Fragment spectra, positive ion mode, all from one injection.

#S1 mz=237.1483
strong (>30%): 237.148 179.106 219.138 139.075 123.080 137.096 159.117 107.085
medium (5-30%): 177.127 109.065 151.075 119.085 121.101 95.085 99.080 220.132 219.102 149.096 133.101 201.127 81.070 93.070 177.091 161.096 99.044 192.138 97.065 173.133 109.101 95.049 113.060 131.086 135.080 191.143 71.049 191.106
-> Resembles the [M+H-2H2O]+ spectrum of Dihydroartemisinin (CC1CCC2C(C)C(O)OC3OC4(C)CCC1C32OO4, m/z 249.1485); the precursor differs by -C. Ion formula C14H21O3+. The scaffold is a hypothesis. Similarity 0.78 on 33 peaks. RT = 3.9 min.
Annotated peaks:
- m/z 71.049 C4H7O+
- m/z 81.070 C6H9+
- m/z 93.070 C7H9+
- m/z 95.049 C6H7O+
- m/z 95.085 C7H11+
- m/z 97.065 C6H9O+
- m/z 107.085 C8H11+
- m/z 109.065 C7H9O+
- m/z 109.101 C8H13+
- m/z 113.060 C6H9O2+
- m/z 119.085 C9H11+
- m/z 121.101 C9H13+
- m/z 123.080 C8H11O+
- m/z 131.086 C10H11+
- m/z 133.101 C10H13+
- m/z 135.080 C9H11O+
- m/z 137.096 C9H13O+
- m/z 139.075 C8H11O2+
- m/z 149.096 C10H13O+
- m/z 151.075 C9H11O2+
- m/z 159.117 C12H15+
- m/z 161.096 C11H13O+
- m/z 173.133 C13H17+
- m/z 177.127 C12H17O+
- m/z 179.106 C11H15O2+
- m/z 191.106 C12H15O2+
- m/z 191.143 C13H19O+
- m/z 201.127 C14H17O+
- m/z 219.138 C14H19O2+
- m/z 237.148 C14H21O3+ (precursor)

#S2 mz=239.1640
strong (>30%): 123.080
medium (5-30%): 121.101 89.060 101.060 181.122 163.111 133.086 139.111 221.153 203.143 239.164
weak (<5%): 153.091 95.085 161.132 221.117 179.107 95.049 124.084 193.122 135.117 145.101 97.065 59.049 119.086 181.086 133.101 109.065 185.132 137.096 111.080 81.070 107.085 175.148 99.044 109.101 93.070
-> The ion is C14H23O3+. RT = 4.2 min.
Annotated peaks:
- m/z 95.085 C7H11+
- m/z 101.060 C5H9O2+
- m/z 121.101 C9H13+
- m/z 123.080 C8H11O+
- m/z 139.111 C9H15O+
- m/z 153.091 C9H13O2+
- m/z 161.132 C12H17+
- m/z 163.111 C11H15O+
- m/z 179.107 C11H15O2+
- m/z 181.122 C11H17O2+
- m/z 203.143 C14H19O+
- m/z 221.153 C14H21O2+
- m/z 239.164 C14H23O3+ (precursor)

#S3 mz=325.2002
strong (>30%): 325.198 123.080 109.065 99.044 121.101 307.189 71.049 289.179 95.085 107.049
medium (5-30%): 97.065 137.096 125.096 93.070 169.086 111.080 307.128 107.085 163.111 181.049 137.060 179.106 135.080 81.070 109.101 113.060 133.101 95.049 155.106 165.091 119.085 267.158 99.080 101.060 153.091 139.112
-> Unassigned. RT = 4.1 min

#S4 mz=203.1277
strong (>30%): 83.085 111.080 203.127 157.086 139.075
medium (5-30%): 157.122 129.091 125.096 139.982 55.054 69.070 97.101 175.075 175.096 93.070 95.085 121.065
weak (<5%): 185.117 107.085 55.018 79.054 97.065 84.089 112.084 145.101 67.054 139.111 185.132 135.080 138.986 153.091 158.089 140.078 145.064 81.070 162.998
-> The ion is C10H19O4+. Class: Fatty Acyls. RT = 4.3 min.
Annotated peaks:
- m/z 55.018 C3H3O+
- m/z 55.054 C4H7+
- m/z 69.070 C5H9+
- m/z 83.085 C6H11+
- m/z 93.070 C7H9+
- m/z 95.085 C7H11+
- m/z 97.101 C7H13+
- m/z 107.085 C8H11+
- m/z 111.080 C7H11O+
- m/z 121.065 C8H9O+
- m/z 125.096 C8H13O+
- m/z 129.091 C7H13O2+
- m/z 139.075 C8H11O2+
- m/z 157.086 C8H13O3+
- m/z 157.122 C9H17O2+
- m/z 175.096 C8H15O4+
- m/z 185.117 C10H17O3+
- m/z 203.127 C10H19O4+ (precursor)

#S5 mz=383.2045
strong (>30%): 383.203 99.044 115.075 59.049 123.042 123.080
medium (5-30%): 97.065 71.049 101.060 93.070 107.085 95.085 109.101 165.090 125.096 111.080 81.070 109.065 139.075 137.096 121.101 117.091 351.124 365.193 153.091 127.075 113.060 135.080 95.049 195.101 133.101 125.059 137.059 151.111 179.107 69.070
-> The ion is C18H32NaO7+. Another ion of the same compound would help confirm this. RT = 4.2 min.
Annotated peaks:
- m/z 59.049 C3H7O+
- m/z 69.070 C5H9+
- m/z 71.049 C4H7O+
- m/z 81.070 C6H9+
- m/z 93.070 C7H9+
- m/z 95.049 C6H7O+
- m/z 95.085 C7H11+
- m/z 97.065 C6H9O+
- m/z 99.044 C5H7O2+
- m/z 101.060 C5H9O2+
- m/z 107.085 C8H11+
- m/z 109.065 C7H9O+
- m/z 109.101 C8H13+
- m/z 111.080 C7H11O+
- m/z 113.060 C6H9O2+
- m/z 115.075 C6H11O2+
- m/z 117.091 C6H13O2+
- m/z 121.101 C9H13+
- m/z 123.042 C5H8NaO2+
- m/z 123.080 C8H11O+
- m/z 125.059 C7H9O2+
- m/z 125.096 C8H13O+
- m/z 127.075 C7H11O2+
- m/z 133.101 C10H13+
- m/z 135.080 C9H11O+
- m/z 137.059 C8H9O2+
- m/z 137.096 C9H13O+
- m/z 139.075 C8H11O2+
- m/z 151.111 C10H15O+
- m/z 153.091 C9H13O2+
- m/z 165.090 C10H13O2+
- m/z 179.107 C11H15O2+
- m/z 195.101 C11H15O3+
- m/z 365.193 C18H30NaO6+
- m/z 383.203 C18H32NaO7+ (precursor)

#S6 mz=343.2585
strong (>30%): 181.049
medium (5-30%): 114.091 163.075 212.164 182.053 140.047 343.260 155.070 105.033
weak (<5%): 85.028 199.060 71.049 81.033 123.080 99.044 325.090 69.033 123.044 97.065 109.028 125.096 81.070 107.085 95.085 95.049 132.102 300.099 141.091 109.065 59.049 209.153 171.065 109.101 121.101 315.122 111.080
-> The ion is C18H35N2O4+. Another ion of the same compound would help confirm this. RT = 4.2 min.
Annotated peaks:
- m/z 85.028 C4H5O2+
- m/z 105.033 C7H5O+
- m/z 114.091 C6H12NO+
- m/z 155.070 C8H11O3+
- m/z 163.075 C10H11O2+
- m/z 181.049 C9H9O4+
- m/z 212.164 C12H22NO2+
- m/z 343.260 C18H35N2O4+ (precursor)

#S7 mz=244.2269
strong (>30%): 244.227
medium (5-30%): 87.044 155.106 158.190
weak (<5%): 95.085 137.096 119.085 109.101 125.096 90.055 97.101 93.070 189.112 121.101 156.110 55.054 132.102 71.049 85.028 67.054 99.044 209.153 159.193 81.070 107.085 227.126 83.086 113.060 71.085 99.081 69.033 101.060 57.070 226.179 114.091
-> The ion is C14H30NO2+. RT = 3.9 min.
Annotated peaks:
- m/z 55.054 C4H7+
- m/z 67.054 C5H7+
- m/z 71.049 C4H7O+
- m/z 81.070 C6H9+
- m/z 85.028 C4H5O2+
- m/z 87.044 C4H7O2+
- m/z 90.055 C3H8NO2+
- m/z 93.070 C7H9+
- m/z 95.085 C7H11+
- m/z 97.101 C7H13+
- m/z 99.044 C5H7O2+
- m/z 107.085 C8H11+
- m/z 109.101 C8H13+
- m/z 119.085 C9H11+
- m/z 121.101 C9H13+
- m/z 125.096 C8H13O+
- m/z 132.102 C6H14NO2+
- m/z 158.190 C10H24N+
- m/z 244.227 C14H30NO2+ (precursor)
Structure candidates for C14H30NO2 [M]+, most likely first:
- 3-carboxypropyl-dimethyl-octylazanium, CCCCCCCC[N+](C)(C)CCCC(=O)O (30%)
- not listed (70%)

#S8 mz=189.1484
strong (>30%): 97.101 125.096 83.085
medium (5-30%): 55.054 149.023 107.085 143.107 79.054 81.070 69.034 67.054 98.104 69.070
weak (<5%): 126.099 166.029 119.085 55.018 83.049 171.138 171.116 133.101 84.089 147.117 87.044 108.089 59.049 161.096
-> Ion C10H21O3+, likely [M+H]+ of C10H20O3; structure open. Class: Fatty Acyls. RT = 4.4 min.
Annotated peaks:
- m/z 55.054 C4H7+
- m/z 67.054 C5H7+
- m/z 69.034 C4H5O+
- m/z 69.070 C5H9+
- m/z 79.054 C6H7+
- m/z 81.070 C6H9+
- m/z 83.085 C6H11+
- m/z 97.101 C7H13+
- m/z 107.085 C8H11+
- m/z 125.096 C8H13O+
- m/z 143.107 C8H15O2+

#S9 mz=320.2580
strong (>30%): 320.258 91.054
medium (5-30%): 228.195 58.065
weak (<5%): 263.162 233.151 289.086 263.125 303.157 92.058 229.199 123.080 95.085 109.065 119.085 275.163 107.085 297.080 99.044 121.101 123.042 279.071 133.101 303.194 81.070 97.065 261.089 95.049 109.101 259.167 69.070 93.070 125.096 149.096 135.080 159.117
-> Ion C20H34NO2+, likely [M]+ of C20H34NO2; structure open. RT = 4.3 min.
Annotated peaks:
- m/z 58.065 C3H8N+
- m/z 91.054 C7H7+
- m/z 123.080 C8H11O+
- m/z 228.195 C13H26NO2+
- m/z 320.258 C20H34NO2+ (precursor)
Structure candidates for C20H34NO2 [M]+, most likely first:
- C[N+](C)(CCCCCCCCCCC(=O)O)Cc1ccccc1 (in silico) (21%)
- not listed (79%)

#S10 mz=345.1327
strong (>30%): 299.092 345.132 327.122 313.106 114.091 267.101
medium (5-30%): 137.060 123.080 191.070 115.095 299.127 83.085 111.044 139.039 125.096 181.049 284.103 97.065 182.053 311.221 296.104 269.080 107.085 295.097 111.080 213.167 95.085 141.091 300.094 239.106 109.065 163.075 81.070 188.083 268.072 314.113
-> Ion C19H21O6+, likely [M+H]+ of C19H20O6; structure open. RT = 4.1 min.
Annotated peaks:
- m/z 81.070 C6H9+
- m/z 83.085 C6H11+
- m/z 95.085 C7H11+
- m/z 97.065 C6H9O+
- m/z 107.085 C8H11+
- m/z 109.065 C7H9O+
- m/z 111.044 C6H7O2+
- m/z 111.080 C7H11O+
- m/z 123.080 C8H11O+
- m/z 125.096 C8H13O+
- m/z 137.060 C8H9O2+
- m/z 139.039 C7H7O3+
- m/z 141.091 C8H13O2+
- m/z 163.075 C10H11O2+
- m/z 181.049 C9H9O4+
- m/z 188.083 C12H12O2+•
- m/z 191.070 C11H11O3+
- m/z 239.106 C16H15O2+
- m/z 267.101 C17H15O3+
- m/z 268.072 C16H12O4+•
- m/z 269.080 C16H13O4+
- m/z 284.103 C17H16O4+•
- m/z 295.097 C18H15O4+
- m/z 296.104 C18H16O4+•
- m/z 299.092 C17H15O5+
- m/z 299.127 C18H19O4+
- m/z 313.106 C18H17O5+
- m/z 327.122 C19H19O5+
- m/z 345.132 C19H21O6+ (precursor)

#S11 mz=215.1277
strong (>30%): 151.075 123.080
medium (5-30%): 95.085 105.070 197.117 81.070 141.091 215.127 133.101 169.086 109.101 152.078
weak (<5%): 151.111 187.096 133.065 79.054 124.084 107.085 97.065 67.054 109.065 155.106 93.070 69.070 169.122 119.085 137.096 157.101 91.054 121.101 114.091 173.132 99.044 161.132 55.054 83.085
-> The ion is C11H19O4+. RT = 4.2 min.
Annotated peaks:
- m/z 81.070 C6H9+
- m/z 95.085 C7H11+
- m/z 105.070 C8H9+
- m/z 109.101 C8H13+
- m/z 123.080 C8H11O+
- m/z 133.065 C9H9O+
- m/z 133.101 C10H13+
- m/z 141.091 C8H13O2+
- m/z 151.075 C9H11O2+
- m/z 151.111 C10H15O+
- m/z 169.086 C9H13O3+
- m/z 187.096 C9H15O4+
- m/z 197.117 C11H17O3+
- m/z 215.127 C11H19O4+ (precursor)

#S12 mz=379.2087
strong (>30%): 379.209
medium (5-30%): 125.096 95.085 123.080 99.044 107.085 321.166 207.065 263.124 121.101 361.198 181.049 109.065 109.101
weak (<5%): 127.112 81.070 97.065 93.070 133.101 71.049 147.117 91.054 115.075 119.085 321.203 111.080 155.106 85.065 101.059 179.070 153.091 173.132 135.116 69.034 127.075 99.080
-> The ion is C19H32NaO6+. Another ion of the same compound would help confirm this. RT = 4.3 min.
Annotated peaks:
- m/z 69.034 C4H5O+
- m/z 71.049 C4H7O+
- m/z 81.070 C6H9+
- m/z 85.065 C5H9O+
- m/z 91.054 C7H7+
- m/z 93.070 C7H9+
- m/z 95.085 C7H11+
- m/z 97.065 C6H9O+
- m/z 99.044 C5H7O2+
- m/z 99.080 C6H11O+
- m/z 101.059 C5H9O2+
- m/z 107.085 C8H11+
- m/z 109.065 C7H9O+
- m/z 109.101 C8H13+
- m/z 111.080 C7H11O+
- m/z 115.075 C6H11O2+
- m/z 119.085 C9H11+
- m/z 121.101 C9H13+
- m/z 123.080 C8H11O+
- m/z 125.096 C8H13O+
- m/z 127.075 C7H11O2+
- m/z 127.112 C8H15O+
- m/z 133.101 C10H13+
- m/z 135.116 C10H15+
- m/z 147.117 C11H15+
- m/z 153.091 C9H13O2+
- m/z 155.106 C9H15O2+
- m/z 173.132 C13H17+
- m/z 179.070 C10H11O3+
- m/z 181.049 C9H9O4+
- m/z 207.065 C11H11O4+
- m/z 263.124 C13H20NaO4+
- m/z 321.166 C16H26NaO5+
- m/z 321.203 C17H30NaO4+
- m/z 361.198 C19H30NaO5+
- m/z 379.209 C19H32NaO6+ (precursor)

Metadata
Source given for the study: built environment
Mass spectrometer: Q Exactive
Preparation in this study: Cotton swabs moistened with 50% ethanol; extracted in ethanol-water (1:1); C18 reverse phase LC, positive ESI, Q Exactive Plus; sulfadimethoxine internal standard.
Extract: 50% ethanol
Surface location: floor_by_exit
Method: C18 positive ESI Q Exactive Plus
Setting: research building
Material: cloth surface swab
Study: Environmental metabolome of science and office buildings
